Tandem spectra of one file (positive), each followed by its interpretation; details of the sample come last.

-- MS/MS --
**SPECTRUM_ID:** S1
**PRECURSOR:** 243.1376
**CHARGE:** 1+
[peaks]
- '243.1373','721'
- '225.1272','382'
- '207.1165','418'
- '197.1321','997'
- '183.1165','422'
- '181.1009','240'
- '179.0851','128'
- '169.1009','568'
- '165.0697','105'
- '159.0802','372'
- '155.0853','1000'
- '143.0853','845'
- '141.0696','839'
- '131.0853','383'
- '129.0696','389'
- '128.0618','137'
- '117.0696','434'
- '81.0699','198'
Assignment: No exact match. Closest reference: Dehydrocostus lactone, C=C1C(=O)OC2C1CCC(=C)C1CCC(=C)C12 ([M+H]+ 231.1380), shifted by +12.0000 (+C). Likely C16H18O2, observed as [M+H]+. Treat the relationship as a lead only. Retention time: 3.6 min.
Peak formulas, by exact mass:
  m/z 81.0699 C6H9+
  m/z 117.0696 C9H9+
  m/z 128.0618 C10H8+•
  m/z 129.0696 C10H9+
  m/z 131.0853 C10H11+
  m/z 141.0696 C11H9+
  m/z 143.0853 C11H11+
  m/z 155.0853 C12H11+ loss of C4H8O2
  m/z 159.0802 C11H11O+ loss of C5H8O
  m/z 165.0697 C13H9+ loss of C3H10O2
  m/z 169.1009 C13H13+ loss of C3H6O2
  m/z 179.0851 C14H11+ loss of C2H8O2
  m/z 183.1165 C14H15+ loss of C2H4O2
  m/z 197.1321 C15H17+ loss of CH2O2
  m/z 207.1165 C16H15+ loss of 2 H2O
  m/z 225.1272 C16H17O+ loss of H2O
  m/z 243.1373 precursor

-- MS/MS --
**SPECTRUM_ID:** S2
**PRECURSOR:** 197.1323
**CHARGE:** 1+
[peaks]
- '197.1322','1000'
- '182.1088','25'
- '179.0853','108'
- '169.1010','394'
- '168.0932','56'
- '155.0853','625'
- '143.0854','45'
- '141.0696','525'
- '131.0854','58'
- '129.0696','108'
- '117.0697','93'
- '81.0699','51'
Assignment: Composition C15H17+; not identified further. Estimated probability 1.00. May be an in-source fragment of S1. Retention time: 3.6 min.
Peak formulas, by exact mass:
  m/z 81.0699 C6H9+
  m/z 117.0697 C9H9+ loss of C6H8
  m/z 129.0696 C10H9+ loss of C5H8
  m/z 131.0854 C10H11+ loss of C5H6
  m/z 141.0696 C11H9+ loss of C4H8
  m/z 143.0854 C11H11+ loss of C4H6
  m/z 155.0853 C12H11+ loss of C3H6
  m/z 169.1010 C13H13+ loss of C2H4
  m/z 197.1322 precursor

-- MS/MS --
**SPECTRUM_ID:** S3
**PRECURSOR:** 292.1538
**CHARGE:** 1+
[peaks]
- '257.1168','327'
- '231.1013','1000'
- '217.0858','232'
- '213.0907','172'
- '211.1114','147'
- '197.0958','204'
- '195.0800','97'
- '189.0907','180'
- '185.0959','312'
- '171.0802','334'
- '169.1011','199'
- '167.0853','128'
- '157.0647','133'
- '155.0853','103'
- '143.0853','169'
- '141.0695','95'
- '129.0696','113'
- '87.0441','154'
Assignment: Composition C16H22NO4+; not identified further. Estimated probability 0.99. Retention time: 3.6 min.
Peak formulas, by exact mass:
  m/z 87.0441 C4H7O2+
  m/z 129.0696 C10H9+
  m/z 141.0695 C11H9+
  m/z 143.0853 C11H11+
  m/z 155.0853 C12H11+
  m/z 157.0647 C11H9O+
  m/z 167.0853 C13H11+
  m/z 169.1011 C13H13+
  m/z 171.0802 C12H11O+
  m/z 185.0959 C13H13O+
  m/z 189.0907 C12H13O2+
  m/z 195.0800 C14H11O+ loss of C2H11NO3
  m/z 197.0958 C14H13O+ loss of C2H9NO3
  m/z 211.1114 C15H15O+ loss of CH7NO3
  m/z 213.0907 C14H13O2+ loss of C2H9NO2
  m/z 217.0858 C13H13O3+ loss of C3H9NO
  m/z 231.1013 C14H15O3+ loss of C2H7NO
  m/z 257.1168 C16H17O3+ loss of H2O + NH3

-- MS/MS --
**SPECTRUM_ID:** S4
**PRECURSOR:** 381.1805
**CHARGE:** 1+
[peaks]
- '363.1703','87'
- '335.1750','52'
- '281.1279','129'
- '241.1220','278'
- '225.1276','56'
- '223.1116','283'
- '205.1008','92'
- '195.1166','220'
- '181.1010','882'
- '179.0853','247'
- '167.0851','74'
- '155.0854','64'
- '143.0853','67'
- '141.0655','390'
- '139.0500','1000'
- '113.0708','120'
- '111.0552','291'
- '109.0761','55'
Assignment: Composition C22H25N2O4+; not identified further. Estimated probability 1.00. Retention time: 3.6 min.
Peak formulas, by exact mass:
  m/z 109.0761 C6H9N2+
  m/z 111.0552 C5H7N2O+
  m/z 113.0708 C5H9N2O+
  m/z 139.0500 C6H7N2O2+
  m/z 141.0655 C6H9N2O2+
  m/z 143.0853 C11H11+
  m/z 155.0854 C12H11+
  m/z 167.0851 C13H11+
  m/z 179.0853 C14H11+
  m/z 181.1010 C14H13+
  m/z 195.1166 C15H15+
  m/z 205.1008 C16H13+
  m/z 223.1116 C16H15O+
  m/z 225.1276 C16H17O+
  m/z 241.1220 C16H17O2+
  m/z 281.1279 C17H17N2O2+
  m/z 335.1750 C21H23N2O2+ loss of CH2O2
  m/z 363.1703 C22H23N2O3+ loss of H2O

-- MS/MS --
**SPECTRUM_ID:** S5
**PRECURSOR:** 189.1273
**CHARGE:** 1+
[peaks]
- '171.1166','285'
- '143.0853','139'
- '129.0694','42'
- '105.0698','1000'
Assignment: Composition C13H17O+; not identified further. Estimated probability 1.00. Retention time: 3.6 min.
Peak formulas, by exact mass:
  m/z 105.0698 C8H9+ loss of C5H8O
  m/z 129.0694 C10H9+ loss of C3H8O
  m/z 143.0853 C11H11+ loss of C2H6O
  m/z 171.1166 C13H15+ loss of H2O

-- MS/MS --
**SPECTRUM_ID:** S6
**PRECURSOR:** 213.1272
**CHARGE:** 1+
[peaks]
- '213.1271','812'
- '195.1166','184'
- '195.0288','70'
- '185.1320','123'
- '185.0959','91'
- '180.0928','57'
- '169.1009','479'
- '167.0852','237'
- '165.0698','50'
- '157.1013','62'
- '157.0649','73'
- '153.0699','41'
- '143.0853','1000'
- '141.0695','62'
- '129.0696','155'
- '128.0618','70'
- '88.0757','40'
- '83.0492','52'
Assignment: Composition C15H17O+; not identified further. Estimated probability 1.00. Retention time: 3.7 min.
Peak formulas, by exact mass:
  m/z 83.0492 C5H7O+
  m/z 129.0696 C10H9+ loss of C5H8O
  m/z 141.0695 C11H9+ loss of C4H8O
  m/z 143.0853 C11H11+ loss of C4H6O
  m/z 153.0699 C12H9+ loss of C3H8O
  m/z 157.0649 C11H9O+ loss of C4H8
  m/z 157.1013 C12H13+ loss of C3H4O
  m/z 165.0698 C13H9+ loss of C2H8O
  m/z 167.0852 C13H11+ loss of C2H6O
  m/z 169.1009 C13H13+ loss of C2H4O
  m/z 185.0959 C13H13O+ loss of C2H4
  m/z 185.1320 C14H17+ loss of CO
  m/z 195.1166 C15H15+ loss of H2O
  m/z 213.1271 precursor

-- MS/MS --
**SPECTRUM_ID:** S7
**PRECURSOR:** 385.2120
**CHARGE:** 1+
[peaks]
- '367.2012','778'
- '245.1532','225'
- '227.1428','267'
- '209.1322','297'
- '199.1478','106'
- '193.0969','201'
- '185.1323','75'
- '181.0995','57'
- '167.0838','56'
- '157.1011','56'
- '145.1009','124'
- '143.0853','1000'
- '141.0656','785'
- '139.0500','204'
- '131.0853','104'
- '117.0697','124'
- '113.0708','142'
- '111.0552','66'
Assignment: Composition C22H29N2O4+; not identified further. Estimated probability 1.00. Retention time: 3.7 min.
Peak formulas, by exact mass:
  m/z 111.0552 C5H7N2O+
  m/z 113.0708 C5H9N2O+
  m/z 117.0697 C9H9+
  m/z 131.0853 C10H11+
  m/z 139.0500 C6H7N2O2+
  m/z 141.0656 C6H9N2O2+
  m/z 143.0853 C11H11+
  m/z 145.1009 C11H13+
  m/z 157.1011 C12H13+
  m/z 185.1323 C14H17+
  m/z 193.0969 C10H13N2O2+
  m/z 199.1478 C15H19+
  m/z 209.1322 C16H17+
  m/z 227.1428 C16H19O+
  m/z 245.1532 C16H21O2+
  m/z 367.2012 C22H27N2O3+ loss of H2O

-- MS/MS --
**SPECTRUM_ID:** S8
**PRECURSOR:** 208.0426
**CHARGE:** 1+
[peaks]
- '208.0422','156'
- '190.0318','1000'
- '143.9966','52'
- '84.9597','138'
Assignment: Likely formula C10H9NO2S ([M+H]+, ion C10H10NO2S+). Class: Azoles. Estimated probability 0.94. Retention time: 3.7 min.
Peak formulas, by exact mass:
  m/z 190.0318 C10H8NOS+ loss of H2O
  m/z 208.0422 precursor
Possible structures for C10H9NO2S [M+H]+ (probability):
  Aeruginol, OCc1csc(-c2ccccc2O)n1 0.43
  4-[4-(hydroxymethyl)-1,3-thiazol-2-yl]phenol, OCc1csc(-c2ccc(O)cc2)n1 0.10
  something else 0.47

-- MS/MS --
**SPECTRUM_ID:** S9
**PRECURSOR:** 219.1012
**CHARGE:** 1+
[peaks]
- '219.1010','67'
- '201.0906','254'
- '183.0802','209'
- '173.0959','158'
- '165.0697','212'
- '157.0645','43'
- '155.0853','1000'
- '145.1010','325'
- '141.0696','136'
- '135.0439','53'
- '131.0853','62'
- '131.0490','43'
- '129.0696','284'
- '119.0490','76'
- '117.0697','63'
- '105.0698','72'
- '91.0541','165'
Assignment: Composition C13H15O3+; not identified further. Estimated probability 1.00. Retention time: 3.7 min.
Peak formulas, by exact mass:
  m/z 91.0541 C7H7+
  m/z 105.0698 C8H9+
  m/z 117.0697 C9H9+
  m/z 119.0490 C8H7O+
  m/z 129.0696 C10H9+ loss of C3H6O3
  m/z 131.0490 C9H7O+ loss of C4H8O2
  m/z 131.0853 C10H11+ loss of C3H4O3
  m/z 135.0439 C8H7O2+ loss of C5H8O
  m/z 141.0696 C11H9+ loss of C2H6O3
  m/z 145.1010 C11H13+ loss of C2H2O3
  m/z 155.0853 C12H11+ loss of CH2O2 + H2O
  m/z 157.0645 C11H9O+ loss of C2H6O2
  m/z 165.0697 C13H9+ loss of 3 H2O
  m/z 173.0959 C12H13O+ loss of CH2O2
  m/z 183.0802 C13H11O+ loss of 2 H2O
  m/z 201.0906 C13H13O2+ loss of H2O
  m/z 219.1010 precursor

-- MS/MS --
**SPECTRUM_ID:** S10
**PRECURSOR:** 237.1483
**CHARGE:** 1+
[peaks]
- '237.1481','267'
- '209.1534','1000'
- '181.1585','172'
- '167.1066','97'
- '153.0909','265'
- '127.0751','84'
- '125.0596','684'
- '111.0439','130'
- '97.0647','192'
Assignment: Composition C14H21O3+; not identified further. Estimated probability 1.00. Retention time: 3.7 min.
Peak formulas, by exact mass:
  m/z 97.0647 C6H9O+
  m/z 111.0439 C6H7O2+
  m/z 125.0596 C7H9O2+
  m/z 127.0751 C7H11O2+
  m/z 153.0909 C9H13O2+ loss of C5H8O
  m/z 167.1066 C10H15O2+ loss of C4H6O
  m/z 181.1585 C12H21O+ loss of C2O2
  m/z 209.1534 C13H21O2+ loss of CO
  m/z 237.1481 precursor

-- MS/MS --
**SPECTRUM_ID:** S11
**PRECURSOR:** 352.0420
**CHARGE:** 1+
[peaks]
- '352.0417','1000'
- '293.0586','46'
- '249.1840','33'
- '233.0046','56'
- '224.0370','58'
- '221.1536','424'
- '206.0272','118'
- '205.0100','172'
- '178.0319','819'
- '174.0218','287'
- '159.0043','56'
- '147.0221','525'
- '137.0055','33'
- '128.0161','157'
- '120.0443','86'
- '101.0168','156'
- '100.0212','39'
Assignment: Likely formula C14H13N3O4S2 ([M+H]+, ion C14H14N3O4S2+). Class: Carboxylic acids and derivatives. Estimated probability 0.98. Retention time: 3.7 min.
Peak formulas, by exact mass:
  m/z 100.0212 C4H6NS+
  m/z 101.0168 C3H5N2S+
  m/z 120.0443 C7H6NO+
  m/z 128.0161 C5H6NOS+
  m/z 137.0055 C7H5OS+
  m/z 159.0043 C5H7N2S2+
  m/z 174.0218 C6H8NO3S+
  m/z 178.0319 C9H8NOS+
  m/z 205.0100 C6H9N2O2S2+
  m/z 206.0272 C10H8NO2S+
  m/z 224.0370 C10H10NO3S+
  m/z 233.0046 C7H9N2O3S2+
  m/z 293.0586 C13H13N2O4S+ loss of CHNS
  m/z 352.0417 precursor
Possible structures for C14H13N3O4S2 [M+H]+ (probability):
  O=C(O)C1CSC(NC(=O)C2CSC(c3ccccc3O)=N2)=N1 (in silico) 0.12
  something else 0.88

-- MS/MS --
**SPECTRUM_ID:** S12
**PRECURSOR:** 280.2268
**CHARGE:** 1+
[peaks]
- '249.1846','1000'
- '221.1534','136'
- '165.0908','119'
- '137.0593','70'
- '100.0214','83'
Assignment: Composition C17H30NO2+; not identified further. Estimated probability 0.97. Retention time: 3.7 min.
Peak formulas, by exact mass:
  m/z 137.0593 C8H9O2+
  m/z 165.0908 C10H13O2+
  m/z 221.1534 C14H21O2+ loss of C3H9N
  m/z 249.1846 C16H25O2+ loss of CH5N

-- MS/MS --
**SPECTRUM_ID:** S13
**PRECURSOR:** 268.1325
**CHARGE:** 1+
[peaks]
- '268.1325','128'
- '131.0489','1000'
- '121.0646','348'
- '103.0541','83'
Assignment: Composition C17H18NO2+; not identified further. Class: Cinnamic acids and derivatives. Estimated probability 1.00. Retention time: 3.7 min.
Peak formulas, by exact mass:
  m/z 103.0541 C8H7+
  m/z 121.0646 C8H9O+
  m/z 131.0489 C9H7O+
  m/z 268.1325 precursor

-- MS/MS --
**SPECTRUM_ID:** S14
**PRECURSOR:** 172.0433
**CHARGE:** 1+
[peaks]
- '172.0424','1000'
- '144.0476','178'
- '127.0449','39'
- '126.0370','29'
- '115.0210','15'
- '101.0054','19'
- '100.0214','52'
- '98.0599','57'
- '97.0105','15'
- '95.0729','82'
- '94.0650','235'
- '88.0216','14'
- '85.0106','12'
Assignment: Composition C7H10NO2S+; not identified further. Estimated probability 0.97. Retention time: 3.8 min.
Peak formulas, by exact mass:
  m/z 85.0106 C4H5S+ loss of C3H5NO2
  m/z 88.0216 C3H6NS+ loss of C4H4O2
  m/z 94.0650 C6H8N+ loss of CH2O2S
  m/z 97.0105 C5H5S+ loss of C2H5NO2
  m/z 98.0599 C5H8NO+ loss of C2H2OS
  m/z 100.0214 C4H6NS+ loss of C3H4O2
  m/z 101.0054 C4H5OS+ loss of C3H5NO
  m/z 115.0210 C5H7OS+ loss of C2H3NO
  m/z 126.0370 C6H8NS+ loss of CH2O2
  m/z 144.0476 C6H10NOS+ loss of CO
  m/z 172.0424 precursor

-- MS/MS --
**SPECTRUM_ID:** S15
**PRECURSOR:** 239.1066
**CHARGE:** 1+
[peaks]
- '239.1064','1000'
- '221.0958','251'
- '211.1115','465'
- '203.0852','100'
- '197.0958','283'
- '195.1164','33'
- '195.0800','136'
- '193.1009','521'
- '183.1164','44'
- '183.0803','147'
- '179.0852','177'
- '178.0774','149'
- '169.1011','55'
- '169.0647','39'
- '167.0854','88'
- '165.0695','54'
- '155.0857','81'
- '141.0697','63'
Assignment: Composition C16H15O2+; not identified further. Estimated probability 1.00. Retention time: 3.8 min.
Peak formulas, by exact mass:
  m/z 141.0697 C11H9+ loss of C5H6O2
  m/z 155.0857 C12H11+ loss of C4H4O2
  m/z 165.0695 C13H9+ loss of C3H6O2
  m/z 167.0854 C13H11+ loss of C3H4O2
  m/z 169.0647 C12H9O+ loss of C4H6O
  m/z 169.1011 C13H13+ loss of C3H2O2
  m/z 178.0774 C14H10+•
  m/z 179.0852 C14H11+ loss of C2H4O2
  m/z 183.0803 C13H11O+ loss of C3H4O
  m/z 183.1164 C14H15+ loss of C2O2
  m/z 193.1009 C15H13+ loss of CH2O2
  m/z 195.0800 C14H11O+ loss of C2H4O
  m/z 195.1164 C15H15+ loss of CO2
  m/z 197.0958 C14H13O+ loss of C2H2O
  m/z 203.0852 C16H11+ loss of 2 H2O
  m/z 211.1115 C15H15O+ loss of CO
  m/z 221.0958 C16H13O+ loss of H2O
  m/z 239.1064 precursor

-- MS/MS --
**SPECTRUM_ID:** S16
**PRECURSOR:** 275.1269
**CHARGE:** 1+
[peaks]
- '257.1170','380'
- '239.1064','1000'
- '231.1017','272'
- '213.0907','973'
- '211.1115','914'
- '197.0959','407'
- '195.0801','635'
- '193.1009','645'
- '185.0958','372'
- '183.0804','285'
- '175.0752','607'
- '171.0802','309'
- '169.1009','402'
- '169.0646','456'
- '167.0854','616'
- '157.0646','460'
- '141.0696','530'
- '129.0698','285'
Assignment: Composition C16H19O4+; not identified further. Estimated probability 1.00. Retention time: 3.8 min.
Peak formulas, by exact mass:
  m/z 129.0698 C10H9+
  m/z 141.0696 C11H9+
  m/z 157.0646 C11H9O+
  m/z 167.0854 C13H11+
  m/z 169.0646 C12H9O+
  m/z 169.1009 C13H13+
  m/z 171.0802 C12H11O+
  m/z 175.0752 C11H11O2+
  m/z 183.0804 C13H11O+ loss of C3H8O3
  m/z 185.0958 C13H13O+ loss of C3H6O3
  m/z 193.1009 C15H13+ loss of CH6O4
  m/z 195.0801 C14H11O+ loss of C2H8O3
  m/z 197.0959 C14H13O+ loss of C2H6O3
  m/z 211.1115 C15H15O+ loss of CH2O2 + H2O
  m/z 213.0907 C14H13O2+ loss of C2H6O2
  m/z 231.1017 C14H15O3+ loss of C2H4O
  m/z 239.1064 C16H15O2+ loss of 2 H2O
  m/z 257.1170 C16H17O3+ loss of H2O

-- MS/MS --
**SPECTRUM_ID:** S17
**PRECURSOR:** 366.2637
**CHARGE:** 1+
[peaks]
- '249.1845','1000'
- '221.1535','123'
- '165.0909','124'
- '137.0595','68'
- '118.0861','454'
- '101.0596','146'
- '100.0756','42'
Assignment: Composition C21H36NO4+; not identified further. Estimated probability 1.00. Retention time: 3.8 min.
Peak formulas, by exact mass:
  m/z 100.0756 C5H10NO+
  m/z 101.0596 C5H9O2+
  m/z 118.0861 C5H12NO2+
  m/z 137.0595 C8H9O2+
  m/z 165.0909 C10H13O2+
  m/z 221.1535 C14H21O2+
  m/z 249.1845 C16H25O2+

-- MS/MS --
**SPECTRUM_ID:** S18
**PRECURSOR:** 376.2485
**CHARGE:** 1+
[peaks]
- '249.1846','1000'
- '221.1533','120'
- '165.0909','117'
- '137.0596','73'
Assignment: Composition C22H34NO4+; not identified further. Estimated probability 1.00. Retention time: 3.8 min.
Peak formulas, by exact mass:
  m/z 137.0596 C8H9O2+
  m/z 165.0909 C10H13O2+
  m/z 221.1533 C14H21O2+
  m/z 249.1846 C16H25O2+

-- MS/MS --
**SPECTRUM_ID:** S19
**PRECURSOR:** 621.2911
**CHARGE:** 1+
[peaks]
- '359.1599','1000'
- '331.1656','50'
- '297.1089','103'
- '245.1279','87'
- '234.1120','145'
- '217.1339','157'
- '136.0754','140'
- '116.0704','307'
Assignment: Likely formula C33H40N4O8 ([M+H]+, ion C33H41N4O8+). Class: Carboxylic acids and derivatives. Estimated probability 0.92. Retention time: 3.8 min.
Peak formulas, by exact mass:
  m/z 116.0704 C5H10NO2+
  m/z 136.0754 C8H10NO+
  m/z 217.1339 C13H17N2O+
  m/z 234.1120 C13H16NO3+
  m/z 245.1279 C14H17N2O2+
  m/z 297.1089 C13H17N2O6+
  m/z 331.1656 C18H23N2O4+
  m/z 359.1599 C19H23N2O5+

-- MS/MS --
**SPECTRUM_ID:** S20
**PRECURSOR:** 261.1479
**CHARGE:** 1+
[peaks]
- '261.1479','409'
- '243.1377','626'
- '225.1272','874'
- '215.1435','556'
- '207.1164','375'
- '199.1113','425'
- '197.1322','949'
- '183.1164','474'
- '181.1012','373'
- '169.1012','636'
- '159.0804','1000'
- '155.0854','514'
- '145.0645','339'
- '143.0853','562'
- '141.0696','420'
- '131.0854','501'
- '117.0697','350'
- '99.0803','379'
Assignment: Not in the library, but it fragments like Damsin (C=C1C(=O)OC2C1CCC(C)C1CCC(=O)C12C) offset by +12.0000 = +C. Ion C16H21O3+, neutral C16H20O3. Treat the relationship as a lead only. Retention time: 3.9 min.
Peak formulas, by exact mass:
  m/z 117.0697 C9H9+
  m/z 131.0854 C10H11+
  m/z 141.0696 C11H9+
  m/z 143.0853 C11H11+
  m/z 145.0645 C10H9O+
  m/z 155.0854 C12H11+
  m/z 159.0804 C11H11O+
  m/z 169.1012 C13H13+ loss of C3H8O3
  m/z 181.1012 C14H13+ loss of C2H8O3
  m/z 183.1164 C14H15+ loss of C2H6O3
  m/z 197.1322 C15H17+ loss of CH2O2 + H2O
  m/z 199.1113 C14H15O+ loss of C2H6O2
  m/z 207.1164 C16H15+ loss of 3 H2O
  m/z 215.1435 C15H19O+ loss of CH2O2
  m/z 225.1272 C16H17O+ loss of 2 H2O
  m/z 243.1377 C16H19O2+ loss of H2O
  m/z 261.1479 precursor

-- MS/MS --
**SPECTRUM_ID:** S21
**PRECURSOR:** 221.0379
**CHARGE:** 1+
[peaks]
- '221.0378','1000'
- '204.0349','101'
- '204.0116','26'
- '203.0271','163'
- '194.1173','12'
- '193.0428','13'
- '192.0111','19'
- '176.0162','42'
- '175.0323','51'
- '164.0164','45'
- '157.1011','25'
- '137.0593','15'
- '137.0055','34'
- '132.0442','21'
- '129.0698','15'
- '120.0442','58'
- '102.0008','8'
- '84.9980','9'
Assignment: Likely formula C10H8N2O2S ([M+H]+, ion C10H9N2O2S+). Estimated probability 0.91. Retention time: 3.9 min.
Peak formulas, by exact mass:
  m/z 102.0008 C3H4NOS+
  m/z 120.0442 C7H6NO+
  m/z 129.0698 C10H9+ loss of N2O2S
  m/z 132.0442 C8H6NO+ loss of C2H3NOS
  m/z 137.0055 C7H5OS+ loss of C3H4N2O
  m/z 164.0164 C8H6NOS+ loss of C2H3NO
  m/z 175.0323 C9H7N2S+ loss of CH2O2
  m/z 176.0162 C9H6NOS+ loss of CH3NO
  m/z 192.0111 C9H6NO2S+ loss of CH3N
  m/z 193.0428 C9H9N2OS+ loss of CO
  m/z 203.0271 C10H7N2OS+ loss of H2O
  m/z 204.0116 C10H6NO2S+ loss of NH3
  m/z 204.0349 C10H8N2OS+•
  m/z 221.0378 precursor
Possible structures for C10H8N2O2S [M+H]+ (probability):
  ON=Cc1csc(-c2ccccc2O)n1 (in silico) 0.14
  something else 0.86

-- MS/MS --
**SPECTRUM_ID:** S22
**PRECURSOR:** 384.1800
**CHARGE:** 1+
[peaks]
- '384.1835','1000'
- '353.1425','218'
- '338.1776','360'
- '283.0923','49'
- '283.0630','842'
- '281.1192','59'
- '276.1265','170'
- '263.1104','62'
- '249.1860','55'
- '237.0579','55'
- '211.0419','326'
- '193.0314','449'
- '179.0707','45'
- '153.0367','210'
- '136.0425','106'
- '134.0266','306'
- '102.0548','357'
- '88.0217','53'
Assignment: Not annotated. Retention time: 3.9 min.

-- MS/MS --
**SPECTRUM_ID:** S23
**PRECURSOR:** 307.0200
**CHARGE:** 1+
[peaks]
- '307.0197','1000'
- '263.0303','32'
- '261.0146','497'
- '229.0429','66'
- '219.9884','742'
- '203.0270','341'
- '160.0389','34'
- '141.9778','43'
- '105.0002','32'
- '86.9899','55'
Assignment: Likely formula C13H10N2O3S2 ([M+H]+, ion C13H11N2O3S2+). Class: Carboxylic acids and derivatives. Estimated probability 1.00. Retention time: 3.9 min.
Peak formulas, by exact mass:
  m/z 86.9899 C3H3OS+
  m/z 105.0002 C3H5O2S+
  m/z 141.9778 C5H4NS2+
  m/z 160.0389 C9H6NO2+
  m/z 203.0270 C10H7N2OS+
  m/z 219.9884 C10H6NOS2+ loss of C3H5NO2
  m/z 229.0429 C12H9N2OS+ loss of CH2O2S
  m/z 261.0146 C12H9N2OS2+ loss of CH2O2
  m/z 263.0303 C12H11N2OS2+ loss of CO2
  m/z 307.0197 precursor
Possible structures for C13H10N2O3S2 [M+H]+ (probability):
  O=C(O)C1CSC(c2csc(-c3ccccc3O)n2)=N1 0.54
  C=COc1ccc2nc(C3=NC(C(=O)O)CS3)sc2c1 0.06
  O=C(O)C1CSC(C=Cc2nc3ccc(O)cc3s2)=N1 0.03
  something else 0.37

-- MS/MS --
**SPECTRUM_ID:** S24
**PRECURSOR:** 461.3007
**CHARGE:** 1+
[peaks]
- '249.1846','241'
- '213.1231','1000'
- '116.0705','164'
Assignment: Composition C26H41N2O5+; not identified further. Class: Carboxylic acids and derivatives. Estimated probability 0.98. Retention time: 3.9 min.
Peak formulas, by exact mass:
  m/z 116.0705 C5H10NO2+
  m/z 213.1231 C10H17N2O3+
  m/z 249.1846 C16H25O2+

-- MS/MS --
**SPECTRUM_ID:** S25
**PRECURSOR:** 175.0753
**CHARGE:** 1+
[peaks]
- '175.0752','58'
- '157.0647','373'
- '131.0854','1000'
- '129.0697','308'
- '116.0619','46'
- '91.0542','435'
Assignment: Composition C11H11O2+; not identified further. Estimated probability 1.00. Retention time: 3.9 min.
Peak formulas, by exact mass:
  m/z 91.0542 C7H7+ loss of C4H4O2
  m/z 129.0697 C10H9+ loss of CH2O2
  m/z 131.0854 C10H11+ loss of CO2
  m/z 157.0647 C11H9O+ loss of H2O
  m/z 175.0752 precursor

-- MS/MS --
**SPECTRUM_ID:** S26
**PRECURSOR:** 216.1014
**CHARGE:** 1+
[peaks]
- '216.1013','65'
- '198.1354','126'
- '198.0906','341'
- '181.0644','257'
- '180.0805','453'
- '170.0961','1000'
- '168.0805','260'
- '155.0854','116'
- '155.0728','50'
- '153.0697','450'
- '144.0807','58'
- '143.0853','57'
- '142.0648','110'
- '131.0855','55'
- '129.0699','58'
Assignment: Likely formula C13H13NO2 ([M+H]+, ion C13H14NO2+). Estimated probability 0.91. Retention time: 4.0 min.
Peak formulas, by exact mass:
  m/z 129.0699 C10H9+ loss of C3H5NO2
  m/z 131.0855 C10H11+ loss of C3H3NO2
  m/z 142.0648 C10H8N+ loss of C3H6O2
  m/z 143.0853 C11H11+ loss of C2H3NO2
  m/z 144.0807 C10H10N+ loss of C3H4O2
  m/z 153.0697 C12H9+ loss of CH5NO2
  m/z 155.0854 C12H11+ loss of CH3NO2
  m/z 168.0805 C12H10N+ loss of CH4O2
  m/z 170.0961 C12H12N+ loss of CH2O2
  m/z 180.0805 C13H10N+ loss of 2 H2O
  m/z 181.0644 C13H9O+ loss of H2O + NH3
  m/z 198.0906 C13H12NO+ loss of H2O
  m/z 216.1013 precursor

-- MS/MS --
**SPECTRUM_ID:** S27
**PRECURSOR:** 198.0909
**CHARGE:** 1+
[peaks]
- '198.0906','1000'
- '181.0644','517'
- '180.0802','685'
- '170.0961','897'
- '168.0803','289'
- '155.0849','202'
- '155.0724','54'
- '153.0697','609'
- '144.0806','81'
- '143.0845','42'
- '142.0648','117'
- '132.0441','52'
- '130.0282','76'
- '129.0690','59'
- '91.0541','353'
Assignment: Composition C13H12NO+; not identified further. Estimated probability 0.95. May be an in-source fragment of S26. Retention time: 4.0 min.
Peak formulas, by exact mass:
  m/z 91.0541 C7H7+
  m/z 129.0690 C10H9+ loss of C3H3NO
  m/z 132.0441 C8H6NO+ loss of C5H6
  m/z 142.0648 C10H8N+ loss of C3H4O
  m/z 143.0845 C11H11+ loss of C2HNO
  m/z 144.0806 C10H10N+ loss of C3H2O
  m/z 153.0697 C12H9+ loss of CH3NO
  m/z 155.0849 C12H11+ loss of HNCO
  m/z 168.0803 C12H10N+ loss of CH2O
  m/z 170.0961 C12H12N+ loss of CO
  m/z 180.0802 C13H10N+ loss of H2O
  m/z 181.0644 C13H9O+ loss of NH3
  m/z 198.0906 precursor

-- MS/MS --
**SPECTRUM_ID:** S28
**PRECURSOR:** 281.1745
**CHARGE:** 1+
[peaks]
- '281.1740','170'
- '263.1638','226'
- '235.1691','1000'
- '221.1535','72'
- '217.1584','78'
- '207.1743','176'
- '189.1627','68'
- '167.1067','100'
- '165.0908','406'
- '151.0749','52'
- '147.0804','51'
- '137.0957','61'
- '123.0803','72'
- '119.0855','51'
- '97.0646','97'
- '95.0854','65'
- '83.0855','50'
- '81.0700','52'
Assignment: Likely formula C16H24O4 ([M+H]+, ion C16H25O4+). Estimated probability 0.94. Retention time: 4.0 min.
Peak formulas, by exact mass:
  m/z 81.0700 C6H9+
  m/z 83.0855 C6H11+
  m/z 95.0854 C7H11+
  m/z 97.0646 C6H9O+
  m/z 119.0855 C9H11+
  m/z 123.0803 C8H11O+
  m/z 137.0957 C9H13O+
  m/z 147.0804 C10H11O+
  m/z 151.0749 C9H11O2+
  m/z 165.0908 C10H13O2+
  m/z 167.1067 C10H15O2+
  m/z 189.1627 C14H21+ loss of C2H4O4
  m/z 207.1743 C14H23O+ loss of C2H2O3
  m/z 217.1584 C15H21O+ loss of CH2O2 + H2O
  m/z 221.1535 C14H21O2+ loss of C2H4O2
  m/z 235.1691 C15H23O2+ loss of CH2O2
  m/z 263.1638 C16H23O3+ loss of H2O
  m/z 281.1740 precursor

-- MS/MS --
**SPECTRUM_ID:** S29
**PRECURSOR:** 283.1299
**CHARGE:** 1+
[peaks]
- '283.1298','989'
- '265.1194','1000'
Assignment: Composition C16H20NaO3+; not identified further. This ion alone may not settle the call. Estimated probability 0.93. Retention time: 4.0 min.
Peak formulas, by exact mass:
  m/z 265.1194 C16H18NaO2+ loss of H2O
  m/z 283.1298 precursor

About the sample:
Species: Pseudomonas
Acquired on: Q Exactive
Study design: Bioactivity-guided fractionation of a crude Pseudomonas extract. The extract was separated by solid-phase extraction steps and numbered fractions, which were analysed by LC-MS/MS.
Title: Fractions Pseudomonas
Tags: Bioactivity guided fractionation
MassIVE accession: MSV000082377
